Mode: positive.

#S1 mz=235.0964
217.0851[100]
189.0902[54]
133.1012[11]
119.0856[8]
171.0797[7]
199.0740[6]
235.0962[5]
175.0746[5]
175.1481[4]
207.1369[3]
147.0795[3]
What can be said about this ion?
Fragments: 217.0851 C13H13O3+, 189.0902 C12H13O2+, 133.1012 C10H13+, 119.0856 C9H11+. C13H15O4+; most likely C13H14O4 as [M+H]+. No structure assigned. Estimated probability 0.95. RT = 3030 s

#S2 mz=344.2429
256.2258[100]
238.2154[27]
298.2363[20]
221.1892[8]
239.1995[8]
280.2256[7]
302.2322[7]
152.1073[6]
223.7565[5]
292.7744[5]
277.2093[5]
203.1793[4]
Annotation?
Fragment formulas: 298.2363 C17H32NO3+, 256.2258 C15H30NO2+, 238.2154 C15H28NO+, 221.1892 C15H25O+. C18H34NO5+; most likely C18H33NO5 as [M+H]+. No structure assigned. Estimated probability 0.99. RT = 3032 s.
Structure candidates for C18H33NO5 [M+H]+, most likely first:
- CC(=O)NC(CCCCCCCCCCCCCC(=O)O)C(=O)O (in silico) 0.14
- other 0.86

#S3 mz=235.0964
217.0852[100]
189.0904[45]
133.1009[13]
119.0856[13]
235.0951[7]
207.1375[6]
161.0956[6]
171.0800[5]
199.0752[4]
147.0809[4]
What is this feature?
Fragments: 217.0852 C13H13O3+, 189.0904 C12H13O2+. C13H15O4+; most likely C13H14O4 as [M+H]+. No structure assigned. Estimated probability 0.93. RT = 3022 s

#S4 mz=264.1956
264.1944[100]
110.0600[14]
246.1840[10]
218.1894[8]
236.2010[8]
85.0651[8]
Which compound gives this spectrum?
Fragment formulas: 246.1840 C16H24NO+, 110.0600 C6H8NO+. C16H26NO2+; most likely C16H25NO2 as [M+H]+. No structure assigned. Estimated probability 0.81. RT = 3024 s.
Structure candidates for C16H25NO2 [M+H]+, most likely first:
- CC(=CC(=O)CC(C)C)CCCC1=CCN(C)C1=O (in silico) 0.14
- 3-undec-10-enoyl-3,4-dihydro-1H-pyridin-2-one, C=CCCCCCCCCC(=O)C1CC=CNC1=O 0.04
- other 0.82

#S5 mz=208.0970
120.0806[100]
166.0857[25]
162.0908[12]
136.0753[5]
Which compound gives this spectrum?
Neutral losses: C2H2O (ketene) to 166.0857, CH2O2 (formic acid (or H2O + CO)) to 162.0908. Marker ions: 120.0806 phenylalanine immonium. [M+H]+ of N-acetylphenylalanine (C11H13NO3); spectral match. CC(=O)NC(Cc1ccccc1)C(=O)O. RT = 3024 s

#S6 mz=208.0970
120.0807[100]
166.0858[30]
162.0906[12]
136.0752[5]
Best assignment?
Losses: C2H2O (ketene) to 166.0858, CH2O2 (formic acid (or H2O + CO)) to 162.0906. Diagnostic: 120.0807 phenylalanine immonium. Putatively N-acetylphenylalanine (C11H13NO3, [M+H]+): CC(=O)NC(Cc1ccccc1)C(=O)O. RT = 3032 s

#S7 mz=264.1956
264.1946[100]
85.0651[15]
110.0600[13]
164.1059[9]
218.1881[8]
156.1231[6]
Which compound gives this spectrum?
Peaks explained: 164.1059 C10H14NO+, 110.0600 C6H8NO+, 85.0651 C5H9O+. C16H26NO2+; most likely C16H25NO2 as [M+H]+. No structure assigned. Estimated probability 0.91. RT = 3032 s

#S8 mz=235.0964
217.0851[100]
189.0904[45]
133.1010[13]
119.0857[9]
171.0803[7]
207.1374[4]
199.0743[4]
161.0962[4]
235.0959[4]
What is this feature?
Fragment formulas: 217.0851 C13H13O3+, 189.0904 C12H13O2+, 133.1010 C10H13+. C13H15O4+; most likely C13H14O4 as [M+H]+. No structure assigned. Estimated probability 0.95. RT = 3025 s

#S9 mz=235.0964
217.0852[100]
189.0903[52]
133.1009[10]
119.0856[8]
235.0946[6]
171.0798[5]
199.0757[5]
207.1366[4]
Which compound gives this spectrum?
Assigned ions: 217.0852 C13H13O3+, 199.0757 C13H11O2+, 189.0903 C12H13O2+, 171.0798 C12H11O+, 133.1009 C10H13+, 119.0856 C9H11+. C13H15O4+; most likely C13H14O4 as [M+H]+. No structure assigned. Estimated probability 0.94. RT = 3028 s

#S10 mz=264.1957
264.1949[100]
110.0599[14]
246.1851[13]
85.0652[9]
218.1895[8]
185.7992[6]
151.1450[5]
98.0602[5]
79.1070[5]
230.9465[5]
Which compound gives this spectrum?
Peaks explained: 246.1851 C16H24NO+, 218.1895 C15H24N+, 110.0599 C6H8NO+, 98.0602 C5H8NO+, 85.0652 C5H9O+. C16H26NO2+; most likely C16H25NO2 as [M+H]+. No structure assigned. Estimated probability 0.88. RT = 3034 s.
Structure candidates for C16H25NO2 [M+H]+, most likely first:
- Fawcettimine, CC1CC2CC(=O)C3CCCN4CCCC23C4(O)C1 0.28
- Lycodoline, CC1CC2CC(=O)C3CCCN4CCCC2(O)C34C1 0.08
- CC1CC(O)C23CCCN4CCCC42C(=O)CC3C1 0.07
- other 0.57

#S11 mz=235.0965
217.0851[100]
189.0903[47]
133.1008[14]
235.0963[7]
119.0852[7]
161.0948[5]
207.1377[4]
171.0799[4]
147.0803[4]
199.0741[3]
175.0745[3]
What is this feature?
Main product ions: 217.0851 C13H13O3+, 189.0903 C12H13O2+, 133.1008 C10H13+. C13H15O4+; most likely C13H14O4 as [M+H]+. No structure assigned. Estimated probability 0.94. RT = 3026 s

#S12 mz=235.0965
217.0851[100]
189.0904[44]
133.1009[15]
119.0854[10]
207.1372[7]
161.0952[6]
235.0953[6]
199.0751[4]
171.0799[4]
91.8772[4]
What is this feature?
Main product ions: 217.0851 C13H13O3+, 189.0904 C12H13O2+. C13H15O4+; most likely C13H14O4 as [M+H]+. No structure assigned. Estimated probability 0.94. RT = 3021 s

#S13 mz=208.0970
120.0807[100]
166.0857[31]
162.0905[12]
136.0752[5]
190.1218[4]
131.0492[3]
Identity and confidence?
Peaks explained: 166.0857 C9H12NO2+, 120.0807 C8H10N+. Putatively N-acetylphenylalanine (C11H13NO3, [M+H]+): CC(=O)NC(Cc1ccccc1)C(=O)O. RT = 3031 s

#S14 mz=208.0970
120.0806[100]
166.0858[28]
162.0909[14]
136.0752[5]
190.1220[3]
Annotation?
Peaks explained: 166.0858 C9H12NO2+, 120.0806 C8H10N+. [M+H]+ of N-acetylphenylalanine (C11H13NO3); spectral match. CC(=O)NC(Cc1ccccc1)C(=O)O. RT = 3022 s

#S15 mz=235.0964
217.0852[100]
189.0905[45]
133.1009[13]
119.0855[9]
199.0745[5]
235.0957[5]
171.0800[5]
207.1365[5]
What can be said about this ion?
Assigned ions: 217.0852 C13H13O3+, 199.0745 C13H11O2+, 189.0905 C12H13O2+, 171.0800 C12H11O+, 133.1009 C10H13+, 119.0855 C9H11+. C13H15O4+; most likely C13H14O4 as [M+H]+. No structure assigned. Estimated probability 0.95. RT = 3029 s

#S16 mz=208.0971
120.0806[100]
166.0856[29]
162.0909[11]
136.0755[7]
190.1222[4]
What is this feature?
Losses: C2H2O (ketene) to 166.0856, CH2O2 (formic acid (or H2O + CO)) to 162.0909. Diagnostic: 120.0806 phenylalanine immonium. Level 2: N-acetylphenylalanine | C11H13NO3 | [M+H]+ | CC(=O)NC(Cc1ccccc1)C(=O)O. RT = 3033 s

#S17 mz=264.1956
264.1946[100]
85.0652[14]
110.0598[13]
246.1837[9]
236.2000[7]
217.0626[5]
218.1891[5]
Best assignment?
Fragment formulas: 246.1837 C16H24NO+, 236.2000 C15H26NO+, 110.0598 C6H8NO+, 85.0652 C5H9O+. C16H26NO2+; most likely C16H25NO2 as [M+H]+. No structure assigned. Estimated probability 0.80. RT = 3027 s.
Structure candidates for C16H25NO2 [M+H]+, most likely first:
- CC(=CC(=O)CC(C)C)CCCC1=CCN(C)C1=O (in silico) 0.14
- 3-undec-10-enoyl-3,4-dihydro-1H-pyridin-2-one, C=CCCCCCCCCC(=O)C1CC=CNC1=O 0.04
- other 0.82

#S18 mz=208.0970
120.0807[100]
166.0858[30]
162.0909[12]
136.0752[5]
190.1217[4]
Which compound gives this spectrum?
Assigned ions: 166.0858 C9H12NO2+, 120.0807 C8H10N+. [M+H]+, C11H13NO3, CC(=O)NC(Cc1ccccc1)C(=O)O, N-acetylphenylalanine [level 2]. RT = 3029 s

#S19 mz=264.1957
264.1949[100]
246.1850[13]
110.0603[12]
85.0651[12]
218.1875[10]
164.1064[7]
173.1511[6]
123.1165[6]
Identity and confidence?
Fragments: 246.1850 C16H24NO+, 110.0603 C6H8NO+, 85.0651 C5H9O+. C16H26NO2+; most likely C16H25NO2 as [M+H]+. No structure assigned. Estimated probability 0.80. RT = 3029 s.
Structure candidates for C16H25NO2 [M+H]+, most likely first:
- CC(=CC(=O)CC(C)C)CCCC1=CCN(C)C1=O (in silico) 0.14
- 3-undec-10-enoyl-3,4-dihydro-1H-pyridin-2-one, C=CCCCCCCCCC(=O)C1CC=CNC1=O 0.04
- other 0.82

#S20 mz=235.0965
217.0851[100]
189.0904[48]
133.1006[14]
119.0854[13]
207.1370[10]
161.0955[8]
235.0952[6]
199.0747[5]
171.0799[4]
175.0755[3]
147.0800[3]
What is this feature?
Peaks explained: 217.0851 C13H13O3+, 189.0904 C12H13O2+, 133.1006 C10H13+. C13H15O4+; most likely C13H14O4 as [M+H]+. No structure assigned. Estimated probability 0.93. RT = 3019 s

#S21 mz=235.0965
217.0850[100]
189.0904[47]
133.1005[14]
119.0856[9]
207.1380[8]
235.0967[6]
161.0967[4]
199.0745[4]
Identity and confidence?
Fragment formulas: 217.0850 C13H13O3+, 189.0904 C12H13O2+, 133.1005 C10H13+, 119.0856 C9H11+. C13H15O4+; most likely C13H14O4 as [M+H]+. No structure assigned. Estimated probability 0.93. RT = 3024 s

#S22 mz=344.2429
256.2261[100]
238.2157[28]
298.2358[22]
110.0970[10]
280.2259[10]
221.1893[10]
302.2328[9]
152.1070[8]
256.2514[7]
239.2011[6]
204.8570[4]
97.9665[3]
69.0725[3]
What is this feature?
C18H34NO5+; most likely C18H33NO5 as [M+H]+. No structure assigned. Estimated probability 0.99. RT = 3033 s.
Structure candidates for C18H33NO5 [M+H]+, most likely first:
- CC(=O)NC(CCCCCCCCCCCCCC(=O)O)C(=O)O (in silico) 0.14
- other 0.86

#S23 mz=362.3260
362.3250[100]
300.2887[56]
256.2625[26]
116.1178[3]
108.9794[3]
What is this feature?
Main product ions: 300.2887 C18H38NO2+, 256.2625 C16H34NO+. The ion is C20H44NO4+. Estimated probability 0.93. RT = 3020 s.
Structure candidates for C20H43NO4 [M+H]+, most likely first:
- CCCCCCCCCCCCN(CCOCCO)CCOCCO 0.16
- other 0.84

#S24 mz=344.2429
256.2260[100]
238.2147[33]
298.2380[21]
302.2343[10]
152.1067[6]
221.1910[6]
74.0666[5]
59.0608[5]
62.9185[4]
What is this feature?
Assigned ions: 256.2260 C15H30NO2+, 238.2147 C15H28NO+. C18H34NO5+; most likely C18H33NO5 as [M+H]+. No structure assigned. Class: Carboxylic acids and derivatives. Estimated probability 0.98. RT = 3029 s.
Structure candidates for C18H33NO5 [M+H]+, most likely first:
- CC(=O)NC(CCCCCCCCCCCCCC(=O)O)C(=O)O (in silico) 0.14
- other 0.86

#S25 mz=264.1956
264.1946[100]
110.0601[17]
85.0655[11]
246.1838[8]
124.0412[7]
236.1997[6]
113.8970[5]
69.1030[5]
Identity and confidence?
Fragment formulas: 246.1838 C16H24NO+, 236.1997 C15H26NO+, 110.0601 C6H8NO+, 85.0655 C5H9O+. C16H26NO2+; most likely C16H25NO2 as [M+H]+. No structure assigned. Estimated probability 0.87. RT = 3031 s.
Structure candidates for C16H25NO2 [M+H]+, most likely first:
- N-(4-hydroxyphenyl)decanamide, CCCCCCCCCC(=O)Nc1ccc(O)cc1 0.13
- N-(4-octoxyphenyl)acetamide, CCCCCCCCOc1ccc(NC(C)=O)cc1 0.06
- N-(4-heptoxyphenyl)propanamide, CCCCCCCOc1ccc(NC(=O)CC)cc1 0.04
- other 0.77

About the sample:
Source: Streptomyces coelicolor
Acquired on: Diones UltiMate 3000
Preparation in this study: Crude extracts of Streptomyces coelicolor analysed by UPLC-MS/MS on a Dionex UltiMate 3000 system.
Study: Streptomyces data August 2019
Tags: Streptomyces
MassIVE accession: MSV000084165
